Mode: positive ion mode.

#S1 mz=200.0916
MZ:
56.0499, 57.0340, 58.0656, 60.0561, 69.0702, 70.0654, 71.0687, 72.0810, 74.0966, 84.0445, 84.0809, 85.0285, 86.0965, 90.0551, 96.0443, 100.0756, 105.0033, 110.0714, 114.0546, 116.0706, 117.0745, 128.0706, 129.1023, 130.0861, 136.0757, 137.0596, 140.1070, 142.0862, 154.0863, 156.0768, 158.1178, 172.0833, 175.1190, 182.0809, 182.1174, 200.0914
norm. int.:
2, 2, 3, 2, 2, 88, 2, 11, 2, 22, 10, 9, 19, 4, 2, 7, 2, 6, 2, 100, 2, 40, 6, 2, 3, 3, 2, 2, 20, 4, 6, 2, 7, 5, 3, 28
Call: The ion is C9H14NO4+. Likely class: Carboxylic acids and derivatives. Estimated probability 1.00. Retention time: 0.4 min.
Peak formulas, by exact mass: 200.0914 C9H14NO4+ precursor; 182.0809 C9H12NO3+; 154.0863 C8H12NO2+; 128.0706 C6H10NO2+; 116.0706 C5H10NO2+; 100.0756 C5H10NO+; 86.0965 C5H12N+; 85.0285 C4H5O2+; 84.0809 C5H10N+; 84.0445 C4H6NO+; 72.0810 C4H10N+; 70.0654 C4H8N+

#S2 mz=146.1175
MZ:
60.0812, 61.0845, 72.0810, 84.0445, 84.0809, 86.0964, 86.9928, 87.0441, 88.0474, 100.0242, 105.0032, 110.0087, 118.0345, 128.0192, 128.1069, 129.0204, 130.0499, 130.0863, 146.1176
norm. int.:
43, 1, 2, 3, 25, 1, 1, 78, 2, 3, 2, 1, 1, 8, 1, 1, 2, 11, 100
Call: The ion is C7H16NO2+. Estimated probability 1.00. Retention time: 0.3 min.
Peak formulas, by exact mass: 146.1176 C7H16NO2+ precursor; 130.0863 C6H12NO2+; 87.0441 C4H7O2+; 84.0809 C5H10N+; 60.0812 C3H10N+

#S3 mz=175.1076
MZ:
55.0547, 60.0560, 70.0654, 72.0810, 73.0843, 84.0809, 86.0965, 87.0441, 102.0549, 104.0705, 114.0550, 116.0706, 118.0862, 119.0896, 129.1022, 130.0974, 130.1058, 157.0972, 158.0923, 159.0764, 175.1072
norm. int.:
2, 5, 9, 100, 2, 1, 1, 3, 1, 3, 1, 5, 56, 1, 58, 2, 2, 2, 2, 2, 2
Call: Neutral formula C7H14N2O3 ([M+H]+); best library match Gly-Val, SMILES CC(C)C(NC(=O)CN)C(=O)O. Regioisomers cannot be ruled out by MS2. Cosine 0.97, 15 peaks. Retention time: 0.4 min.
Peak formulas, by exact mass: 175.1072 C7H15N2O3+ precursor; 159.0764 C6H11N2O3+; 157.0972 C7H13N2O2+; 129.1022 C6H13N2O+; 118.0862 C5H12NO2+ from *NC(C(=O)O)C(C)C; 116.0706 C5H10NO2+ from *NC(C(=O)O)C(C)C; 114.0550 C5H8NO2+; 104.0705 C4H10NO2+; 87.0441 C4H7O2+; 86.0965 C5H12N+; 84.0809 C5H10N+; 72.0810 C4H10N+ valine immonium; 70.0654 C4H8N+; 55.0547 C4H7+

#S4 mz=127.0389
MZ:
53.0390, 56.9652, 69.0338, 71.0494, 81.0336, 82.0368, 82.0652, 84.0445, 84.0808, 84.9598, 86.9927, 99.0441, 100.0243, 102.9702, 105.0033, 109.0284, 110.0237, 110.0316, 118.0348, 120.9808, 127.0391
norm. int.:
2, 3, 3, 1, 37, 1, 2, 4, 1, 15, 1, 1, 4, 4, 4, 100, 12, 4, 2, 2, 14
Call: The ion is C6H7O3+. Estimated probability 1.00. Retention time: 0.4 min.
Peak formulas, by exact mass: 127.0391 C6H7O3+ precursor; 109.0284 C6H5O2+; 81.0336 C5H5O+

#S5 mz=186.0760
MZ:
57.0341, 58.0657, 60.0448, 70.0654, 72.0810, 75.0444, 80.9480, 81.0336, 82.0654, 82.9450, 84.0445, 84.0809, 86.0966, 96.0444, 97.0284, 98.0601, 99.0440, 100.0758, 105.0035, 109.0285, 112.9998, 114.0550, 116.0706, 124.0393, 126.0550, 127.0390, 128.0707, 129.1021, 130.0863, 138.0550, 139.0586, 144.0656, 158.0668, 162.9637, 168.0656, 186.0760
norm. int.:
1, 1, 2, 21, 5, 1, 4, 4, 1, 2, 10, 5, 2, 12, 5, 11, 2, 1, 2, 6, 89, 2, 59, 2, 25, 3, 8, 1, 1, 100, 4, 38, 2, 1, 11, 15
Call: The ion is C8H12NO4+. May be an in-source fragment. Estimated probability 1.00. Retention time: 0.3 min.
Peak formulas, by exact mass: 186.0760 C8H12NO4+ precursor; 168.0656 C8H10NO3+; 144.0656 C6H10NO3+; 138.0550 C7H8NO2+; 128.0707 C6H10NO2+; 126.0550 C6H8NO2+; 116.0706 C5H10NO2+; 109.0285 C6H5O2+; 98.0601 C5H8NO+; 97.0284 C5H5O2+; 96.0444 C5H6NO+; 84.0809 C5H10N+; 84.0445 C4H6NO+; 72.0810 C4H10N+; 70.0654 C4H8N+

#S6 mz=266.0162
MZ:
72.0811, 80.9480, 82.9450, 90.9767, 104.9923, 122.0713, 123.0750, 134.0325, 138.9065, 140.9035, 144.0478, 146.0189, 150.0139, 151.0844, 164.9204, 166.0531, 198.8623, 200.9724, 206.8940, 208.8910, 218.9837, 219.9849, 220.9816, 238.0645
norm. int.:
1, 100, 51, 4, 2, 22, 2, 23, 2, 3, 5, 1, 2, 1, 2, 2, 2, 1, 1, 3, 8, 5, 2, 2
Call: Unassigned. Retention time: 0.3 min.

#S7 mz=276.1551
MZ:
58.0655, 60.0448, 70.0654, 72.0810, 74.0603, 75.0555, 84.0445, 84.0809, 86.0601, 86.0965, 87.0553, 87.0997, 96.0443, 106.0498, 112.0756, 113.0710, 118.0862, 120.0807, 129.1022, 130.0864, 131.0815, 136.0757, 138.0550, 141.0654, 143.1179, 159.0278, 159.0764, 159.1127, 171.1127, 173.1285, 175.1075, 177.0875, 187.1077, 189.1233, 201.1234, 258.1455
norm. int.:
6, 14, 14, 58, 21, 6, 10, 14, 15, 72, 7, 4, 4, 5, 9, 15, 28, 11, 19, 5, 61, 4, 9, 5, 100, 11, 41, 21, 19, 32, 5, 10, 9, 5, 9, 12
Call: C11H22N3O5+; most likely C11H21N3O5 as [M+H]+. No structure assigned. Likely class: Polypeptides. Estimated probability 0.97. Retention time: 0.4 min.
Peak formulas, by exact mass: 258.1455 C11H20N3O4+; 201.1234 C9H17N2O3+; 189.1233 C8H17N2O3+; 187.1077 C8H15N2O3+; 177.0875 C6H13N2O4+; 175.1075 C7H15N2O3+; 173.1285 C8H17N2O2+; 171.1127 C8H15N2O2+; 159.1127 C7H15N2O2+; 159.0764 C6H11N2O3+; 159.0278 C6H7O5+; 143.1179 C7H15N2O+; 141.0654 C6H9N2O2+; 138.0550 C7H8NO2+; 136.0757 C8H10NO+; 131.0815 C5H11N2O2+; 130.0864 C6H12NO2+; 129.1022 C6H13N2O+; 120.0807 C8H10N+; 118.0862 C5H12NO2+; 113.0710 C5H9N2O+; 112.0756 C6H10NO+; 106.0498 C3H8NO3+; 87.0553 C3H7N2O+; 86.0965 C5H12N+; 86.0601 C4H8NO+; 84.0809 C5H10N+; 84.0445 C4H6NO+; 75.0555 C2H7N2O+; 74.0603 C3H8NO+; 72.0810 C4H10N+; 70.0654 C4H8N+; 60.0448 C2H6NO+; 58.0655 C3H8N+
Ranked candidates for C11H21N3O5 [M+H]+: Gly-Leu-Ser, CC(C)CC(NC(=O)CN)C(=O)NC(CO)C(=O)O: 15%; none of these: 85%

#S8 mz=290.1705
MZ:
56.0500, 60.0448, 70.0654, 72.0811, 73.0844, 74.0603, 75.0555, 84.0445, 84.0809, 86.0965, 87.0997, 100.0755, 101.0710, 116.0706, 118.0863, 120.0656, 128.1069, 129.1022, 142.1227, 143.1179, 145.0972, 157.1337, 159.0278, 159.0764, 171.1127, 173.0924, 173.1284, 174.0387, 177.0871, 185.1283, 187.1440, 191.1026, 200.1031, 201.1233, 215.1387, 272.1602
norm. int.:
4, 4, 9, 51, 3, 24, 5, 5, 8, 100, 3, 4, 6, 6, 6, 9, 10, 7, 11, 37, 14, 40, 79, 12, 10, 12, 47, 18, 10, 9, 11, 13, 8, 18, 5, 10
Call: C12H24N3O5+; most likely C12H23N3O5 as [M+H]+. No structure assigned. Estimated probability 0.98. Retention time: 0.4 min.
Peak formulas, by exact mass: 272.1602 C12H22N3O4+; 215.1387 C10H19N2O3+; 201.1233 C9H17N2O3+; 200.1031 C8H14N3O3+; 191.1026 C7H15N2O4+; 187.1440 C9H19N2O2+; 185.1283 C9H17N2O2+; 177.0871 C6H13N2O4+; 174.0387 C6H8NO5+; 173.1284 C8H17N2O2+; 173.0924 C7H13N2O3+; 171.1127 C8H15N2O2+; 159.0764 C6H11N2O3+; 159.0278 C6H7O5+; 157.1337 C8H17N2O+; 145.0972 C6H13N2O2+; 143.1179 C7H15N2O+; 142.1227 C8H16NO+; 129.1022 C6H13N2O+; 128.1069 C7H14NO+; 120.0656 C4H10NO3+; 118.0863 C5H12NO2+; 116.0706 C5H10NO2+; 101.0710 C4H9N2O+; 86.0965 C5H12N+; 84.0809 C5H10N+; 84.0445 C4H6NO+; 75.0555 C2H7N2O+; 74.0603 C3H8NO+; 72.0811 C4H10N+; 70.0654 C4H8N+
Ranked candidates for C12H23N3O5 [M+H]+: Leu-Ala-Ser, CC(C)CC(N)C(=O)NC(C)C(=O)NC(CO)C(=O)O: 15%; none of these: 85%

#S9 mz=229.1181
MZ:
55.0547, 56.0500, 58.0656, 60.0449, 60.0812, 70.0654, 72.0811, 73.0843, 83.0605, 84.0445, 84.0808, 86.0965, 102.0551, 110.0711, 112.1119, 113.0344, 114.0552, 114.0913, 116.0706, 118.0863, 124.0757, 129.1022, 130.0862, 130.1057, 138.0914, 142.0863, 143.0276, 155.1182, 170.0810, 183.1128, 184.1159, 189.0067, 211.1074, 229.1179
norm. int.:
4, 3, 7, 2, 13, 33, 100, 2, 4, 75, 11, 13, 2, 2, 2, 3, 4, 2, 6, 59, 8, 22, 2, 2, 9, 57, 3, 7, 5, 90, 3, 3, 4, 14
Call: The ion is C10H17N2O4+. Likely class: Carboxylic acids and derivatives. Estimated probability 1.00. Retention time: 0.4 min.
Peak formulas, by exact mass: 229.1179 C10H17N2O4+ precursor; 183.1128 C9H15N2O2+; 170.0810 C8H12NO3+; 155.1182 C8H15N2O+; 142.0863 C7H12NO2+; 138.0914 C8H12NO+; 129.1022 C6H13N2O+; 124.0757 C7H10NO+; 118.0863 C5H12NO2+; 116.0706 C5H10NO2+; 114.0552 C5H8NO2+; 86.0965 C5H12N+; 84.0808 C5H10N+; 84.0445 C4H6NO+; 72.0811 C4H10N+; 70.0654 C4H8N+; 60.0812 C3H10N+; 58.0656 C3H8N+; 55.0547 C4H7+

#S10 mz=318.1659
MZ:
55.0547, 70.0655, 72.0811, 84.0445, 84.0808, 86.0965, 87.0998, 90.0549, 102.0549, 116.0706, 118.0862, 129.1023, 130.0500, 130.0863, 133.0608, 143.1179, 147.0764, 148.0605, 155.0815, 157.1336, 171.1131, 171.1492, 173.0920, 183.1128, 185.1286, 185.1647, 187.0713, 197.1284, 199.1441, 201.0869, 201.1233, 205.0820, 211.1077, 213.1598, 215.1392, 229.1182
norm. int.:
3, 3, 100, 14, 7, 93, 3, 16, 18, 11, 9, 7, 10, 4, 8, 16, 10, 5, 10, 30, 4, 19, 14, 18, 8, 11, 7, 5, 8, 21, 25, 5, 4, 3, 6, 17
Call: C13H24N3O6+; most likely C13H23N3O6 as [M+H]+. No structure assigned. Estimated probability 0.98. Retention time: 0.4 min.
Peak formulas, by exact mass: 229.1182 C10H17N2O4+; 215.1392 C10H19N2O3+; 211.1077 C10H15N2O3+; 205.0820 C7H13N2O5+; 201.1233 C9H17N2O3+; 201.0869 C8H13N2O4+; 199.1441 C10H19N2O2+; 197.1284 C10H17N2O2+; 187.0713 C7H11N2O4+; 185.1647 C10H21N2O+; 185.1286 C9H17N2O2+; 183.1128 C9H15N2O2+; 173.0920 C7H13N2O3+; 171.1492 C9H19N2O+; 171.1131 C8H15N2O2+; 157.1336 C8H17N2O+; 155.0815 C7H11N2O2+; 148.0605 C5H10NO4+; 147.0764 C5H11N2O3+; 143.1179 C7H15N2O+; 133.0608 C4H9N2O3+; 130.0500 C5H8NO3+; 129.1023 C6H13N2O+; 118.0862 C5H12NO2+; 116.0706 C5H10NO2+; 102.0549 C4H8NO2+; 90.0549 C3H8NO2+; 86.0965 C5H12N+; 84.0808 C5H10N+; 84.0445 C4H6NO+; 72.0811 C4H10N+

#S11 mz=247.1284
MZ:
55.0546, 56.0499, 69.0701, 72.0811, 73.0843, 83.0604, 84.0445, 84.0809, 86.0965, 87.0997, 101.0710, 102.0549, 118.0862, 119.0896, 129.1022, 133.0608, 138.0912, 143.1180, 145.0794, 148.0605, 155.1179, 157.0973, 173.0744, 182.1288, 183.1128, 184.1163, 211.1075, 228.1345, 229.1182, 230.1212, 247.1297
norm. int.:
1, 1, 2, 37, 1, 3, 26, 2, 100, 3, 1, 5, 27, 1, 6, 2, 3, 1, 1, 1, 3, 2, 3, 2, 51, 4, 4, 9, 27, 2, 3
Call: C10H19N2O5+; most likely C10H18N2O5 as [M+H]+. No structure assigned. Likely class: Carboxylic acids and derivatives. Estimated probability 0.98. Retention time: 0.4 min.
Peak formulas, by exact mass: 247.1297 C10H19N2O5+ precursor; 229.1182 C10H17N2O4+; 183.1128 C9H15N2O2+; 129.1022 C6H13N2O+; 118.0862 C5H12NO2+; 102.0549 C4H8NO2+; 86.0965 C5H12N+; 84.0445 C4H6NO+; 72.0811 C4H10N+
Ranked candidates for C10H18N2O5 [M+H]+: Ile-Asp, CCC(C)C(N)C(=O)NC(CC(=O)O)C(=O)O: 14%; Leu-Asp, CC(C)CC(N)C(=O)NC(CC(=O)O)C(=O)O: 12%; Asp-Ile, CCC(C)C(NC(=O)C(N)CC(=O)O)C(=O)O: 3%; none of these: 71%

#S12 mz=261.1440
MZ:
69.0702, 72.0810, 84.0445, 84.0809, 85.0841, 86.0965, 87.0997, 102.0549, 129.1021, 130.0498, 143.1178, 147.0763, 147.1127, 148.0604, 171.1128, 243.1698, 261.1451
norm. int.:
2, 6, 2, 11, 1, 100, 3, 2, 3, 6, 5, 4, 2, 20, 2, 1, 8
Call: [M+H]+ of Leu-Glu (C11H20N2O5); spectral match. CC(C)CC(N)C(=O)NC(CCC(=O)O)C(=O)O Regioisomers cannot be ruled out by MS2. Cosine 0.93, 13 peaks. Retention time: 0.4 min.
Peak formulas, by exact mass: 261.1451 C11H21N2O5+ precursor; 171.1128 C8H15N2O2+; 148.0604 C5H10NO4+; 147.1127 C6H15N2O2+; 147.0763 C5H11N2O3+; 143.1178 C7H15N2O+; 130.0498 C5H8NO3+; 129.1021 C6H13N2O+; 102.0549 C4H8NO2+; 86.0965 C5H12N+; 84.0809 C5H10N+; 84.0445 C4H6NO+; 72.0810 C4H10N+; 69.0702 C5H9+

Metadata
Source given for the study: environmental samples
Instrument: Q Exactive
Preparation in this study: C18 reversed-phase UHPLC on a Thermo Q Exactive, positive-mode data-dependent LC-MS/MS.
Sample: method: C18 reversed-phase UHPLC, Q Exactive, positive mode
Data set: EMP 500 Metabolomics
Tags: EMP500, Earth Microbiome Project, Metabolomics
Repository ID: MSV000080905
